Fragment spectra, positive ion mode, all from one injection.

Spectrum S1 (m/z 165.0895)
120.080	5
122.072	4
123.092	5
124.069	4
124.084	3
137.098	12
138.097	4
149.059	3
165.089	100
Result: No confident match or formula. Retention time: 11.1 min.

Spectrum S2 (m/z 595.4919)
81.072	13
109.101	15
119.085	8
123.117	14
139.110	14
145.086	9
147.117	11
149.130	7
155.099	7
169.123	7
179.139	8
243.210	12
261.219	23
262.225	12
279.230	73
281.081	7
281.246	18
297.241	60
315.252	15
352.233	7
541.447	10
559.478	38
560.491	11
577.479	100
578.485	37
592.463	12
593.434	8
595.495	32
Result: Likely formula C36H66O6 ([M+H]+, ion C36H67O6+). Retention time: 11.3 min.
Peak formulas, by exact mass: 595.495 C36H67O6+ precursor; 577.479 C36H65O5+ (H2O lost); 541.447 C32H61O6+ (C4H6 lost); 315.252 C18H35O4+; 297.241 C18H33O3+; 281.246 C18H33O2+; 279.230 C18H31O2+; 261.219 C18H29O+; 243.210 C18H27+; 169.123 C10H17O2+; 149.130 C11H17+; 147.117 C11H15+; 145.086 C7H13O3+; 139.110 C9H15O+; 123.117 C9H15+; 119.085 C9H11+; 109.101 C8H13+

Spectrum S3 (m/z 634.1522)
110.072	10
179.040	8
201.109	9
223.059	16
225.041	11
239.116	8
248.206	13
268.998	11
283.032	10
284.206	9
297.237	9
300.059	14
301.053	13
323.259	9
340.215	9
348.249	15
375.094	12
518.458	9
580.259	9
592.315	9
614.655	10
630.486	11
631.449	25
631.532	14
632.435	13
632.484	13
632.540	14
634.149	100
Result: No annotation. Retention time: 11.4 min.

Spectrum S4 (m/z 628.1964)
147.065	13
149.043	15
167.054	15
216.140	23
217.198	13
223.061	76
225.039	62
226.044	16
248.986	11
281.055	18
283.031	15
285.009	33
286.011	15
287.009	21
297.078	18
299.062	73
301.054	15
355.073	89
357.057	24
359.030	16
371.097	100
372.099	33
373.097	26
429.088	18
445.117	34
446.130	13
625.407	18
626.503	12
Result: Unknown. Retention time: 11.4 min.

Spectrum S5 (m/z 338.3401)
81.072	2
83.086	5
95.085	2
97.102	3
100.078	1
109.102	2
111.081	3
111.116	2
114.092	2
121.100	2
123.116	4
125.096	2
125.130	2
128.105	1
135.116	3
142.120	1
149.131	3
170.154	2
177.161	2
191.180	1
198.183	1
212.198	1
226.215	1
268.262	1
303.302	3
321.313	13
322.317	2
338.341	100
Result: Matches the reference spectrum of FA 22:1 amide: C22H43NO, ion [M+H]+. Compound class: fatty acid amide. Retention time: 11.5 min.
Peak formulas, by exact mass: 338.341 C22H44NO+ precursor; 321.313 C22H41O+ (NH3 lost); 303.302 C22H39+ (H2O + NH3 lost); 268.262 C17H34NO+ (C5H10 lost); 226.215 C14H28NO+; 212.198 C13H26NO+; 198.183 C12H24NO+; 177.161 C13H21+; 170.154 C10H20NO+; 149.131 C11H17+; 135.116 C10H15+; 128.105 C7H14NO+; 125.096 C8H13O+; 123.116 C9H15+; 121.100 C9H13+; 114.092 C6H12NO+; 111.116 C8H15+; 111.081 C7H11O+; 109.102 C8H13+; 97.102 C7H13+; 95.085 C7H11+; 83.086 C6H11+

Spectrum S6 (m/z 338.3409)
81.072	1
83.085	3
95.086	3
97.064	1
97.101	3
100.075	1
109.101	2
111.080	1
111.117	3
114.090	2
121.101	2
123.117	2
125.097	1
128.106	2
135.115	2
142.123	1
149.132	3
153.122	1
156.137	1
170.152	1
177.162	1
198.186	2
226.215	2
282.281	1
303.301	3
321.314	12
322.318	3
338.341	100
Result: [M+H]+ of FA 22:1 amide, C22H43NO; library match, given at the level the spectrum supports. Double-bond position and branching are not determined. Belongs to fatty acid amide. Retention time: 11.6 min.
Peak formulas, by exact mass: 338.341 C22H44NO+ precursor; 321.314 C22H41O+ (NH3 lost); 282.281 C18H36NO+ (C4H8 lost); 226.215 C14H28NO+; 198.186 C12H24NO+; 177.162 C13H21+; 170.152 C10H20NO+; 156.137 C9H18NO+; 149.132 C11H17+; 142.123 C8H16NO+; 135.115 C10H15+; 128.106 C7H14NO+; 125.097 C8H13O+; 123.117 C9H15+; 121.101 C9H13+; 114.090 C6H12NO+; 111.117 C8H15+; 111.080 C7H11O+; 109.101 C8H13+; 100.075 C5H10NO+; 97.101 C7H13+; 97.064 C6H9O+; 95.086 C7H11+; 83.085 C6H11+

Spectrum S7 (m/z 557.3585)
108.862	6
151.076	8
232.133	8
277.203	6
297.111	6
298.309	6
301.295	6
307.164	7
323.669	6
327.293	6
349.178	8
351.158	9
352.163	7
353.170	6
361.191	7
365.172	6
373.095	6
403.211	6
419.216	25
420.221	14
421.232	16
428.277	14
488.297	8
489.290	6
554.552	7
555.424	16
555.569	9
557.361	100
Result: No confident match or formula. Retention time: 11.9 min.

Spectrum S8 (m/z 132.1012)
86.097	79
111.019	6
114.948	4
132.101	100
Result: Likely formula C6H13NO2 ([M+H]+, ion C6H14NO2+). Likely class: Carboxylic acids and derivatives. Retention time: 12.1 min.
Ranked candidates for C6H13NO2 [M+H]+: Isoleucine, CCC(C)C(N)C(=O)O (0.30); Leucine, CC(C)CC(N)C(=O)O (0.05); something else (0.65)
Peak formulas, by exact mass: 132.101 C6H14NO2+ precursor; 86.097 C5H12N+ (CH2O2 lost)

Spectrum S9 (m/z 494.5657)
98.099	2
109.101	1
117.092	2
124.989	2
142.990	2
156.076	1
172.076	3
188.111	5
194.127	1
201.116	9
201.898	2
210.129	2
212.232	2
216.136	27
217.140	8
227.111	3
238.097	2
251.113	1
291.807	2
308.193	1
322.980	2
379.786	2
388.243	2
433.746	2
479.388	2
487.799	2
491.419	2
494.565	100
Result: No confident match or formula. Retention time: 12.4 min.

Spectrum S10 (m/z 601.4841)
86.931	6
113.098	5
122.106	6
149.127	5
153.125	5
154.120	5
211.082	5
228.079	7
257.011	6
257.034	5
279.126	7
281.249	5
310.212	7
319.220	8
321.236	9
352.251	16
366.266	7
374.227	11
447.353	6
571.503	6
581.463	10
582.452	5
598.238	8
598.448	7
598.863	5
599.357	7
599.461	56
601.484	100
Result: Not annotated. Retention time: 12.4 min.

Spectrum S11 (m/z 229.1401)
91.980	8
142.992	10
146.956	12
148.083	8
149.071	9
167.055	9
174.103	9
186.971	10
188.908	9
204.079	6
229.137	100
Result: Unassigned. Retention time: 12.6 min.

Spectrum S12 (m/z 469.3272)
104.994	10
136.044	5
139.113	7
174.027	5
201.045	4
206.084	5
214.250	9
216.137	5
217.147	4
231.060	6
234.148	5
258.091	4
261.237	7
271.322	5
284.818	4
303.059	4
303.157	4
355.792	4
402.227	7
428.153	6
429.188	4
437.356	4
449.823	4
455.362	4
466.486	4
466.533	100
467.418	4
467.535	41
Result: No confident match or formula. Retention time: 12.6 min.

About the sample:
Organism or sample type: Mus musculus
Acquired on: maXis
This injection: material: feces; time: 2 months; extract: ethanol-water (9:1); method: reverse phase C18, ESI positive, maXis Impact HD; antibiotics: none; treatment: normal chow diet; strain: C57Bl/6
Title: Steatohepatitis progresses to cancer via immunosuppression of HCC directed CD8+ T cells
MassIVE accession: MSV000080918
